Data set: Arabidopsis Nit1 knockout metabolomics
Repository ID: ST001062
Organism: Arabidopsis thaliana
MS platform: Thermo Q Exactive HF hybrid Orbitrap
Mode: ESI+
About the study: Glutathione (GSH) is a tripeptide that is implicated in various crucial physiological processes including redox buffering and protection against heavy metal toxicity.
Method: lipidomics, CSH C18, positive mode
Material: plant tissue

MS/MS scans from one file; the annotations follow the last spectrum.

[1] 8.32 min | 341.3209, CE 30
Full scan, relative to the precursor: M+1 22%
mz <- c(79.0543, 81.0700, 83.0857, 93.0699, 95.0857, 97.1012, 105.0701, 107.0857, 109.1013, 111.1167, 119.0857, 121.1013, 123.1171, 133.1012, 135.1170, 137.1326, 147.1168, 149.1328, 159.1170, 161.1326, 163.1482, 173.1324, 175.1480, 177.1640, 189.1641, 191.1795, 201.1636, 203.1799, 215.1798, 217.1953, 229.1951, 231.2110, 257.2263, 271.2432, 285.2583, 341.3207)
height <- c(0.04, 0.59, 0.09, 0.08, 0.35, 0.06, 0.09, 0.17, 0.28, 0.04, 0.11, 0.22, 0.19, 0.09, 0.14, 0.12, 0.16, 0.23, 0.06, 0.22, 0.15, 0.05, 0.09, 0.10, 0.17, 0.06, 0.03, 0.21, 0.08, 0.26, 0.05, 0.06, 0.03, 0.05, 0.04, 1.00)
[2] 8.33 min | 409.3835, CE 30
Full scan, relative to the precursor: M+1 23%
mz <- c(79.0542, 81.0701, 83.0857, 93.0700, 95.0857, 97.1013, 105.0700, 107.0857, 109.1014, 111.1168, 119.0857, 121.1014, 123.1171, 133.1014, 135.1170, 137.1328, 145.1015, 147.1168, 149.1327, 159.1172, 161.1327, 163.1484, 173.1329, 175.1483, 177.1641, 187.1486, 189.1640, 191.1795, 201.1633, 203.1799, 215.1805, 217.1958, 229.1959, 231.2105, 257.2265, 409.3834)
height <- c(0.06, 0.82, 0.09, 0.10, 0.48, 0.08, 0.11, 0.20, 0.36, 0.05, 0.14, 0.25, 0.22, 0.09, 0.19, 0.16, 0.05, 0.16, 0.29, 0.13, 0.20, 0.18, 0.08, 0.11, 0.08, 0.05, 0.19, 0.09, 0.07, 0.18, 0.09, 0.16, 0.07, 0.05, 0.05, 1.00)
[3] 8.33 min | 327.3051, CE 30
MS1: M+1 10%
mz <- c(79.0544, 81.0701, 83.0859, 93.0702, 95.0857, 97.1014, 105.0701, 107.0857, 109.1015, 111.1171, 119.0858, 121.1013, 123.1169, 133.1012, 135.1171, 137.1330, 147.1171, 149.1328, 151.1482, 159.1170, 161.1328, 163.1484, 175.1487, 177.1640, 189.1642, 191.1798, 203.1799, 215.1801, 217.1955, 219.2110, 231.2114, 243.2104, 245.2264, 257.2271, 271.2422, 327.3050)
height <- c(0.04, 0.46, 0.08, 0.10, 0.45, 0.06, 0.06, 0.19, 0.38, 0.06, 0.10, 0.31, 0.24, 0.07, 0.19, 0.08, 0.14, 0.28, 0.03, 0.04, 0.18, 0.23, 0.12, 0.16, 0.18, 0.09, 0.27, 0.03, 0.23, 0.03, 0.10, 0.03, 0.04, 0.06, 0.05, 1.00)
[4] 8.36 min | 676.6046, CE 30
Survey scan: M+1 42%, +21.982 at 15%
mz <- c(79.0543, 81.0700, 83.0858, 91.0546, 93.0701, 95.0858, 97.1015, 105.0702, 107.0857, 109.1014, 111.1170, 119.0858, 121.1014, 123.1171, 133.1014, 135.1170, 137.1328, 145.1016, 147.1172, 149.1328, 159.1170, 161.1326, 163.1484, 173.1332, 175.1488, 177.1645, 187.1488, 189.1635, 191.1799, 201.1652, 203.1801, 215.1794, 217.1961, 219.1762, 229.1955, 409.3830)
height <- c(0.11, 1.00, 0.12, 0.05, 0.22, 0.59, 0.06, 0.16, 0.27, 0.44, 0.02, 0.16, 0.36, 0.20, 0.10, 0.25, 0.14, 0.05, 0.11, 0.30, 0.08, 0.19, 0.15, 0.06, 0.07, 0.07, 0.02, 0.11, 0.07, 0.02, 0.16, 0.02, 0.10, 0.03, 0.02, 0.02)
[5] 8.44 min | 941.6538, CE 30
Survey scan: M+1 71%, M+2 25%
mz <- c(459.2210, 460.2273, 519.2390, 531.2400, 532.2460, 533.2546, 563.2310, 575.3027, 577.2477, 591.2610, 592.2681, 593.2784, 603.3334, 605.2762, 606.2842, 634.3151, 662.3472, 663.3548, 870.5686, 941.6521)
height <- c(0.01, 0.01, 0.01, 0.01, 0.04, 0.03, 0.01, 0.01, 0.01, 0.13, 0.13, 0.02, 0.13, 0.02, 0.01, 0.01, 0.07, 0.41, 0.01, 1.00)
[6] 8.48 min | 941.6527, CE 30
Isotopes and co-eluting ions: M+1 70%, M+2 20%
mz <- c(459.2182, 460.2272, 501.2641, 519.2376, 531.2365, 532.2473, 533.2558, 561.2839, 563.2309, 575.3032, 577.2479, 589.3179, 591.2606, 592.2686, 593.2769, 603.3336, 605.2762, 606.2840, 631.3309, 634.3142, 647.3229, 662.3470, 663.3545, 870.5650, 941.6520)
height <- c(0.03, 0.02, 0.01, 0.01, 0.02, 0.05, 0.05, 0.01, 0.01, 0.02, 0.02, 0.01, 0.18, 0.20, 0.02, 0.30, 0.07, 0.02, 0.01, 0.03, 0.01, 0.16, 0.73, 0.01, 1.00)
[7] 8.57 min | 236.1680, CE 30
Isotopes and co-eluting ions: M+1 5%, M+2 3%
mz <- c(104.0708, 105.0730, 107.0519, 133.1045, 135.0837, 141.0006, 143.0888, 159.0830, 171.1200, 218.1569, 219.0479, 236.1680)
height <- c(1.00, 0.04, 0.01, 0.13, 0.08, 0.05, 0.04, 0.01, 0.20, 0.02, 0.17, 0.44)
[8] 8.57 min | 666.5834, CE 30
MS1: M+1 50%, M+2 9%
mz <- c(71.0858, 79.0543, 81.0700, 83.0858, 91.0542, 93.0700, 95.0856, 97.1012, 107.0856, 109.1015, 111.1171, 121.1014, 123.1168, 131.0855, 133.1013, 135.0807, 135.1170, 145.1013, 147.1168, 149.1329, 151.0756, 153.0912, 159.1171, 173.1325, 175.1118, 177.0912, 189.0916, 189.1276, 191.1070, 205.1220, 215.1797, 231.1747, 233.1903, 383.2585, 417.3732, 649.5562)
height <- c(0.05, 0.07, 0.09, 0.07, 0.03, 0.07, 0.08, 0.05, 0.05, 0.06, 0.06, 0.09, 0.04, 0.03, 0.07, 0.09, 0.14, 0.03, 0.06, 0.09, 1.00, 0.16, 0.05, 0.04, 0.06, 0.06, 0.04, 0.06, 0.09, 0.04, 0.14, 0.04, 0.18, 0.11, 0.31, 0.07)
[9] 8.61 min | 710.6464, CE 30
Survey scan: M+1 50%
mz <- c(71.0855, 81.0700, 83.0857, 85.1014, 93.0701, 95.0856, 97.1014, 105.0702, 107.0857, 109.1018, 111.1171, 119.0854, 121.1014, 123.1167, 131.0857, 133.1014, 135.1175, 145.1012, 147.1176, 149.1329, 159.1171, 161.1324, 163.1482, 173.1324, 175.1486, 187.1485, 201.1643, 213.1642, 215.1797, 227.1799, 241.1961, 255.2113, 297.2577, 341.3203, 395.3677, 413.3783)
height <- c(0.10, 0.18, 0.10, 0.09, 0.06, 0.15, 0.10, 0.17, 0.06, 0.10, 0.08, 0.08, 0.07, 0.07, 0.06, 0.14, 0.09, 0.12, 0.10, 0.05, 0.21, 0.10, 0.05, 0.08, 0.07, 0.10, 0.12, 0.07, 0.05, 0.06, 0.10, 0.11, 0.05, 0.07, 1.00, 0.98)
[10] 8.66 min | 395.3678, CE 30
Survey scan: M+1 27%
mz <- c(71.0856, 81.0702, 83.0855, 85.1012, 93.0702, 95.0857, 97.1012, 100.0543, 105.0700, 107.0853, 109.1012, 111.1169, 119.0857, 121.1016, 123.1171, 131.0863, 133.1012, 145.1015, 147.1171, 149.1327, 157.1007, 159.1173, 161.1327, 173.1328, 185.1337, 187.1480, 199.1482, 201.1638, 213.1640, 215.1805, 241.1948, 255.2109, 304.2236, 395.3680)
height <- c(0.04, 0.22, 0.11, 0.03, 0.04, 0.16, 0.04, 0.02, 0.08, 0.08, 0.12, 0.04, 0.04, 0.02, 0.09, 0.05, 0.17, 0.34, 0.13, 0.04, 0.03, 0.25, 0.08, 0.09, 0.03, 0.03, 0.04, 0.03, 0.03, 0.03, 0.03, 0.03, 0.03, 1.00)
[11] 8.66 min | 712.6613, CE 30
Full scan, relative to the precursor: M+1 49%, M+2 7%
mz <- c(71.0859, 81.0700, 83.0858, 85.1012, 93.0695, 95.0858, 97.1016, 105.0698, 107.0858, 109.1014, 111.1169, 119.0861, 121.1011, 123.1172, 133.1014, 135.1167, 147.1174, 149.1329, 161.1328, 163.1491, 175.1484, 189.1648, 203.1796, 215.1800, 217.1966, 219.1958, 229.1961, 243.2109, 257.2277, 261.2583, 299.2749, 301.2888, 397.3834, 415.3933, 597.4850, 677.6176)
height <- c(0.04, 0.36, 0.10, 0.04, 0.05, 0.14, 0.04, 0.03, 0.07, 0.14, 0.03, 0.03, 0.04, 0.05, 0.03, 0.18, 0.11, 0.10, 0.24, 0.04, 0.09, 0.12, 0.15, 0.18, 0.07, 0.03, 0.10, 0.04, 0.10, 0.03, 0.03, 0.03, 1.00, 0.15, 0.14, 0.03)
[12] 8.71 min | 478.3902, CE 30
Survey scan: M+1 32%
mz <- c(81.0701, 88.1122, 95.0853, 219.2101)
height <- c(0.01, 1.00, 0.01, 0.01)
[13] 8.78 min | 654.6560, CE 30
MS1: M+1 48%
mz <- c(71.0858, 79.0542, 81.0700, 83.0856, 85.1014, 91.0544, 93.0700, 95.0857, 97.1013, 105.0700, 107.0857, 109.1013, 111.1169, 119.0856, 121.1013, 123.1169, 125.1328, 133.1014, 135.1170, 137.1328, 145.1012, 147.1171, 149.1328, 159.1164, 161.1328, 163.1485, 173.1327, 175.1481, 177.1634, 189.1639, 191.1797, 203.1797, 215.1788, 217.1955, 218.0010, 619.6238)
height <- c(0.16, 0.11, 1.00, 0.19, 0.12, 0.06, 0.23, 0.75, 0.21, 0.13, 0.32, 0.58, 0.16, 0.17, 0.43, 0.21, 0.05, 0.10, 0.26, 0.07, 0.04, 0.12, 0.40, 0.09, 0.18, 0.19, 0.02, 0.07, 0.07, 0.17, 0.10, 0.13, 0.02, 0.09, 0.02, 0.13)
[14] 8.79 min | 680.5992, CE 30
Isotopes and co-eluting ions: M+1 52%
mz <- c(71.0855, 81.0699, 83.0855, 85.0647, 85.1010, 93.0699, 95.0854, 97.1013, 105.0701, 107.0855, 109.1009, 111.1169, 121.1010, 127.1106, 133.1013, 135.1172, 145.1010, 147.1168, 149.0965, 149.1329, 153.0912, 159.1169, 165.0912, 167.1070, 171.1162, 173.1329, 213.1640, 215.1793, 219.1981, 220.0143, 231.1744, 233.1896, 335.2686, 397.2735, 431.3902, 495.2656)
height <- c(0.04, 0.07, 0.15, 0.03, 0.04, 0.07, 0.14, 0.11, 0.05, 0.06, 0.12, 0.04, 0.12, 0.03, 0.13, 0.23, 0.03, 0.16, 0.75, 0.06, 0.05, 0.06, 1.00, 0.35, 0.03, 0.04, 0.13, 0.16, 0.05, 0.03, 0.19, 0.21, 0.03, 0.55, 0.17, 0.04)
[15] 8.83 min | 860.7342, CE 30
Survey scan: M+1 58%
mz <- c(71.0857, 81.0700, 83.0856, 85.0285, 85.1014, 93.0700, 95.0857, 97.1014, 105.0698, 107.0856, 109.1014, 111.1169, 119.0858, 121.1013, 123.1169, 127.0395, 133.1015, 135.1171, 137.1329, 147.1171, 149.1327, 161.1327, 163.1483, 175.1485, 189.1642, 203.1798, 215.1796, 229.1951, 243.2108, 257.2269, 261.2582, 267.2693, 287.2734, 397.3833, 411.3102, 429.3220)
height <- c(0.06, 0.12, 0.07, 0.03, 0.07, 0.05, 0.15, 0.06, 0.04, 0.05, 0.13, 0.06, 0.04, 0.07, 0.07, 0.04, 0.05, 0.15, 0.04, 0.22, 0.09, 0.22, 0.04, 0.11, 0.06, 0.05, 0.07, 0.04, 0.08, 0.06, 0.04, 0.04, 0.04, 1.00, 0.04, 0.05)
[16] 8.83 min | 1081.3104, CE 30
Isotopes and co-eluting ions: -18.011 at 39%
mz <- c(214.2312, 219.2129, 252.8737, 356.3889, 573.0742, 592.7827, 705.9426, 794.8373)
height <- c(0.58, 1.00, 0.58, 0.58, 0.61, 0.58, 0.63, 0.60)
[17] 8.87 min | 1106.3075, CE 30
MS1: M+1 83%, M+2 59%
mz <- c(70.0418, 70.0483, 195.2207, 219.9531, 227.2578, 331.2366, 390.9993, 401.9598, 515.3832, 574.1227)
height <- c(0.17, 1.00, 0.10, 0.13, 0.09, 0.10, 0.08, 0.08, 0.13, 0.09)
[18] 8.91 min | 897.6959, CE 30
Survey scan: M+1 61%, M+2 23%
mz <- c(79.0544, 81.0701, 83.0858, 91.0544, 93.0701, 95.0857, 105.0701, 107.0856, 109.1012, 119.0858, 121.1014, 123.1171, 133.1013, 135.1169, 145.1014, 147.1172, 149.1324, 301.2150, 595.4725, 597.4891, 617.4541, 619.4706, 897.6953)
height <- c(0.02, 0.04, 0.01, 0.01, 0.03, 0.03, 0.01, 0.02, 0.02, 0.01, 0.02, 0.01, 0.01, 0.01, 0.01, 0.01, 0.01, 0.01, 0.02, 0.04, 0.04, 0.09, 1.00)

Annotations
1 (341.3209): Composition C25H41+; not identified further. Confidence 1.00.
Peak formulas, by exact mass: 79.0543: C6H7+ | 81.0700: C6H9+ | 83.0857: C6H11+ | 93.0699: C7H9+ | 95.0857: C7H11+ | 97.1012: C7H13+ | 105.0701: C8H9+ | 107.0857: C8H11+ | 109.1013: C8H13+ | 111.1167: C8H15+ | 119.0857: C9H11+ | 123.1171: C9H15+ | 133.1012: C10H13+ | 135.1170: C10H15+ | 137.1326: C10H17+ | 147.1168: C11H15+ | 149.1328: C11H17+ | 159.1170: C12H15+ | 161.1326: C12H17+ | 163.1482: C12H19+ | 173.1324: C13H17+ | 175.1480: C13H19+ | 177.1640: C13H21+ | 189.1641: C14H21+ | 191.1795: C14H23+ | 201.1636: C15H21+ | 203.1799: C15H23+ | 215.1798: C16H23+ | 217.1953: C16H25+ | 229.1951: C17H25+ | 231.2110: C17H27+ | 257.2263: C19H29+ loss of C6H12 | 271.2432: C20H31+ loss of C5H10 | 285.2583: C21H33+ loss of C4H8 | 341.3207: precursor
2 (409.3835): Composition C30H49+; not identified further. Confidence 1.00.
Peak formulas, by exact mass: 79.0542: C6H7+ | 81.0701: C6H9+ | 83.0857: C6H11+ | 93.0700: C7H9+ | 95.0857: C7H11+ | 97.1013: C7H13+ | 105.0700: C8H9+ | 107.0857: C8H11+ | 109.1014: C8H13+ | 111.1168: C8H15+ | 119.0857: C9H11+ | 123.1171: C9H15+ | 133.1014: C10H13+ | 135.1170: C10H15+ | 137.1328: C10H17+ | 145.1015: C11H13+ | 147.1168: C11H15+ | 149.1327: C11H17+ | 159.1172: C12H15+ | 161.1327: C12H17+ | 163.1484: C12H19+ | 173.1329: C13H17+ | 175.1483: C13H19+ | 177.1641: C13H21+ | 187.1486: C14H19+ | 189.1640: C14H21+ | 191.1795: C14H23+ | 201.1633: C15H21+ | 203.1799: C15H23+ | 215.1805: C16H23+ | 217.1958: C16H25+ | 229.1959: C17H25+ | 231.2105: C17H27+ | 257.2265: C19H29+ | 409.3834: precursor
3 (327.3051): Composition C24H39+; not identified further. Confidence 0.92.
Peak formulas, by exact mass: 79.0544: C6H7+ | 81.0701: C6H9+ | 83.0859: C6H11+ | 93.0702: C7H9+ | 95.0857: C7H11+ | 97.1014: C7H13+ | 105.0701: C8H9+ | 107.0857: C8H11+ | 109.1015: C8H13+ | 111.1171: C8H15+ | 119.0858: C9H11+ | 123.1169: C9H15+ | 133.1012: C10H13+ | 135.1171: C10H15+ | 137.1330: C10H17+ | 147.1171: C11H15+ | 149.1328: C11H17+ | 151.1482: C11H19+ | 159.1170: C12H15+ | 161.1328: C12H17+ | 163.1484: C12H19+ | 175.1487: C13H19+ | 177.1640: C13H21+ | 189.1642: C14H21+ | 191.1798: C14H23+ | 203.1799: C15H23+ | 215.1801: C16H23+ | 217.1955: C16H25+ | 219.2110: C16H27+ | 231.2114: C17H27+ loss of C7H12 | 243.2104: C18H27+ loss of C6H12 | 245.2264: C18H29+ loss of C6H10 | 257.2271: C19H29+ loss of C5H10 | 271.2422: C20H31+ loss of C4H8 | 327.3050: precursor
4 (676.6046): Ion C46H78NO2+, likely [M+NH4]+ of C46H74O2; structure open.
Peak formulas, by exact mass: 79.0543: C6H7+ | 81.0700: C6H9+ | 83.0858: C6H11+ | 91.0546: C7H7+ | 93.0701: C7H9+ | 95.0858: C7H11+ | 97.1015: C7H13+ | 105.0702: C8H9+ | 107.0857: C8H11+ | 109.1014: C8H13+ | 119.0858: C9H11+ | 123.1171: C9H15+ | 133.1014: C10H13+ | 135.1170: C10H15+ | 137.1328: C10H17+ | 145.1016: C11H13+ | 147.1172: C11H15+ | 149.1328: C11H17+ | 159.1170: C12H15+ | 161.1326: C12H17+ | 163.1484: C12H19+ | 173.1332: C13H17+ | 175.1488: C13H19+ | 177.1645: C13H21+ | 189.1635: C14H21+ | 191.1799: C14H23+ | 203.1801: C15H23+ | 217.1961: C16H25+
5 (941.6538): Not annotated.
6 (941.6527): Not annotated.
7 (236.1680): C11H26NO2S+ fits the precursor and fragments; [M+H]+ of C11H25NO2S. Structure not assigned.
Peak formulas, by exact mass: 104.0708: C4H10NO2+ | 133.1045: C7H17S+ | 135.0837: C6H15OS+ | 171.1200: C10H19S+ loss of CH7NO2 | 236.1680: precursor
8 (666.5834): Ion C44H76NO3+, likely [M+NH4]+ of C44H72O3; structure open.
Peak formulas, by exact mass: 71.0858: C5H11+ | 79.0543: C6H7+ | 81.0700: C6H9+ | 83.0858: C6H11+ | 93.0700: C7H9+ | 95.0856: C7H11+ | 97.1012: C7H13+ | 107.0856: C8H11+ | 109.1015: C8H13+ | 111.1171: C8H15+ | 123.1168: C9H15+ | 133.1013: C10H13+ | 135.0807: C9H11O+ | 135.1170: C10H15+ | 147.1168: C11H15+ | 149.1329: C11H17+ | 151.0756: C9H11O2+ | 153.0912: C9H13O2+ | 159.1171: C12H15+ | 173.1325: C13H17+ | 175.1118: C12H15O+ | 177.0912: C11H13O2+ | 189.0916: C12H13O2+ | 189.1276: C13H17O+ | 191.1070: C12H15O2+ | 205.1220: C13H17O2+ | 215.1797: C16H23+ | 233.1903: C16H25O+ | 383.2585: C25H35O3+ | 417.3732: C28H49O2+ | 649.5562: C44H73O3+ loss of NH3
Structure candidates for C44H72O3 [M+NH4]+, most likely first: CCC=CCC=CCC=CCCCCCC(=O)Oc1cc2c(c(C)c1C)OC(C)(CCCC(C)CCCC(C)CCCC(C)C)CC2 (in silico): 0.17 | other: 0.83
9 (710.6464): Ion C47H84NO3+, likely [M+NH4]+ of C47H80O3; structure open. Likely class: Steroids and steroid derivatives.
Peak formulas, by exact mass: 71.0855: C5H11+ | 81.0700: C6H9+ | 83.0857: C6H11+ | 85.1014: C6H13+ | 93.0701: C7H9+ | 95.0856: C7H11+ | 97.1014: C7H13+ | 105.0702: C8H9+ | 107.0857: C8H11+ | 109.1018: C8H13+ | 111.1171: C8H15+ | 119.0854: C9H11+ | 123.1167: C9H15+ | 131.0857: C10H11+ | 133.1014: C10H13+ | 135.1175: C10H15+ | 145.1012: C11H13+ | 147.1176: C11H15+ | 149.1329: C11H17+ | 159.1171: C12H15+ | 161.1324: C12H17+ | 163.1482: C12H19+ | 173.1324: C13H17+ | 175.1486: C13H19+ | 187.1485: C14H19+ | 201.1643: C15H21+ | 213.1642: C16H21+ | 215.1797: C16H23+ | 227.1799: C17H23+ | 241.1961: C18H25+ | 255.2113: C19H27+ | 297.2577: C22H33+ | 341.3203: C25H41+ | 395.3677: C29H47+ | 413.3783: C29H49O+
10 (395.3678): Composition C29H47+; not identified further. Likely class: Steroids and steroid derivatives.
Peak formulas, by exact mass: 71.0856: C5H11+ | 81.0702: C6H9+ | 83.0855: C6H11+ | 85.1012: C6H13+ | 93.0702: C7H9+ | 95.0857: C7H11+ | 97.1012: C7H13+ | 105.0700: C8H9+ | 107.0853: C8H11+ | 109.1012: C8H13+ | 111.1169: C8H15+ | 119.0857: C9H11+ | 123.1171: C9H15+ | 131.0863: C10H11+ | 133.1012: C10H13+ | 145.1015: C11H13+ | 147.1171: C11H15+ | 149.1327: C11H17+ | 157.1007: C12H13+ | 159.1173: C12H15+ | 161.1327: C12H17+ | 173.1328: C13H17+ | 185.1337: C14H17+ | 187.1480: C14H19+ | 199.1482: C15H19+ | 201.1638: C15H21+ | 213.1640: C16H21+ | 215.1805: C16H23+ | 241.1948: C18H25+ | 255.2109: C19H27+ | 395.3680: precursor
11 (712.6613): Ion C47H86NO3+, likely [M+NH4]+ of C47H82O3; structure open. Likely class: Steroids and steroid derivatives.
Peak formulas, by exact mass: 71.0859: C5H11+ | 81.0700: C6H9+ | 83.0858: C6H11+ | 93.0695: C7H9+ | 95.0858: C7H11+ | 107.0858: C8H11+ | 109.1014: C8H13+ | 123.1172: C9H15+ | 135.1167: C10H15+ | 147.1174: C11H15+ | 149.1329: C11H17+ | 161.1328: C12H17+ | 163.1491: C12H19+ | 175.1484: C13H19+ | 189.1648: C14H21+ | 203.1796: C15H23+ | 215.1800: C16H23+ | 229.1961: C17H25+ | 257.2277: C19H29+ | 397.3834: C29H49+ | 415.3933: C29H51O+
12 (478.3902): Composition C29H52NO4+; not identified further. Confidence 0.99.
Peak formulas, by exact mass: 88.1122: C5H14N+
13 (654.6560): Best ion formula, uncertain: C45H84NO+.
Peak formulas, by exact mass: 71.0858: C5H11+ | 79.0542: C6H7+ | 81.0700: C6H9+ | 83.0856: C6H11+ | 85.1014: C6H13+ | 91.0544: C7H7+ | 93.0700: C7H9+ | 95.0857: C7H11+ | 97.1013: C7H13+ | 105.0700: C8H9+ | 107.0857: C8H11+ | 109.1013: C8H13+ | 111.1169: C8H15+ | 119.0856: C9H11+ | 123.1169: C9H15+ | 125.1328: C9H17+ | 133.1014: C10H13+ | 135.1170: C10H15+ | 137.1328: C10H17+ | 145.1012: C11H13+ | 147.1171: C11H15+ | 149.1328: C11H17+ | 159.1164: C12H15+ | 161.1328: C12H17+ | 163.1485: C12H19+ | 175.1481: C13H19+ | 177.1634: C13H21+ | 189.1639: C14H21+ | 191.1797: C14H23+ | 203.1797: C15H23+ | 217.1955: C16H25+
Structure candidates for C45H80O [M+NH4]+, most likely first: CC(=CCO)CCC=C(C)CCC=C(C)CCC=C(C)CCC=C(C)CCC=C(C)CCCC(C)CCCC(C)CCCC(C)C: 0.14 | CCCCCCCCC=CCCCCCCCCCC(C)CCCC(C)C1CCC2C3CC=C4CC(O)CCC4(C)C3CCC12C: 0.12 | other: 0.74
14 (680.5992): Ion C45H78NO3+, likely [M+NH4]+ of C45H74O3; structure open. Confidence 0.86.
Peak formulas, by exact mass: 71.0855: C5H11+ | 81.0699: C6H9+ | 83.0855: C6H11+ | 93.0699: C7H9+ | 95.0854: C7H11+ | 97.1013: C7H13+ | 105.0701: C8H9+ | 107.0855: C8H11+ | 109.1009: C8H13+ | 133.1013: C10H13+ | 135.1172: C10H15+ | 147.1168: C11H15+ | 149.0965: C10H13O+ | 149.1329: C11H17+ | 153.0912: C9H13O2+ | 159.1169: C12H15+ | 165.0912: C10H13O2+ | 167.1070: C10H15O2+ | 173.1329: C13H17+ | 213.1640: C16H21+ | 215.1793: C16H23+ | 231.1744: C16H23O+ | 233.1896: C16H25O+ | 397.2735: C26H37O3+ | 431.3902: C29H51O2+
Structure candidates for C45H74O3 [M+NH4]+, most likely first: CCC=CCC=CCC=CCCCCCC(=O)Oc1c(C)c(C)c2c(c1C)CCC(C)(CCCC(C)CCCC(C)CCCC(C)C)O2 (in silico): 0.12 | C=CCC#CCCCCCCCCCCC(=O)Oc1c(C)c(C)c2c(c1C)CCC(C)(CCCCCCCCCCCCCCCC)O2 (in silico): 0.05 | other: 0.83
15 (860.7342): [M+NH4]+ of C53H94O7: CCCCCCCCCCCCCCCCCC(=O)OCC1OC(OC2CCC3(C)C(=CCC4C3CCC3(C)C(C(C)CCC(CC)C(C)C)CCC43)C2)C(O)C(O)C1O, or an isomer much like it. Likely class: Steroids and steroid derivatives.
Peak formulas, by exact mass: 71.0857: C5H11+ | 81.0700: C6H9+ | 83.0856: C6H11+ | 85.1014: C6H13+ | 93.0700: C7H9+ | 95.0857: C7H11+ | 97.1014: C7H13+ | 107.0856: C8H11+ | 109.1014: C8H13+ | 111.1169: C8H15+ | 123.1169: C9H15+ | 127.0395: C6H7O3+ | 133.1015: C10H13+ | 135.1171: C10H15+ | 147.1171: C11H15+ | 149.1327: C11H17+ | 161.1327: C12H17+ | 175.1485: C13H19+ | 189.1642: C14H21+ | 203.1798: C15H23+ | 215.1796: C16H23+ | 243.2108: C18H27+ | 257.2269: C19H29+ | 261.2582: C19H33+ | 267.2693: C18H35O+ | 287.2734: C21H35+ | 397.3833: C29H49+ | 411.3102: C24H43O5+ | 429.3220: C24H45O6+
16 (1081.3104): No annotation.
17 (1106.3075): Not annotated.
18 (897.6959): Ion C57H94NaO6+, likely [M+Na]+ of C57H94O6; structure open. Likely class: Glycerolipids.
Peak formulas, by exact mass: 79.0544: C6H7+ | 81.0701: C6H9+ | 83.0858: C6H11+ | 91.0544: C7H7+ | 93.0701: C7H9+ | 95.0857: C7H11+ | 105.0701: C8H9+ | 107.0856: C8H11+ | 109.1012: C8H13+ | 119.0858: C9H11+ | 123.1171: C9H15+ | 133.1013: C10H13+ | 135.1169: C10H15+ | 145.1014: C11H13+ | 147.1172: C11H15+ | 149.1324: C11H17+ | 301.2150: C18H30NaO2+ | 595.4725: C39H63O4+ | 597.4891: C39H65O4+ | 617.4541: C39H62NaO4+ | 619.4706: C39H64NaO4+ | 897.6953: precursor
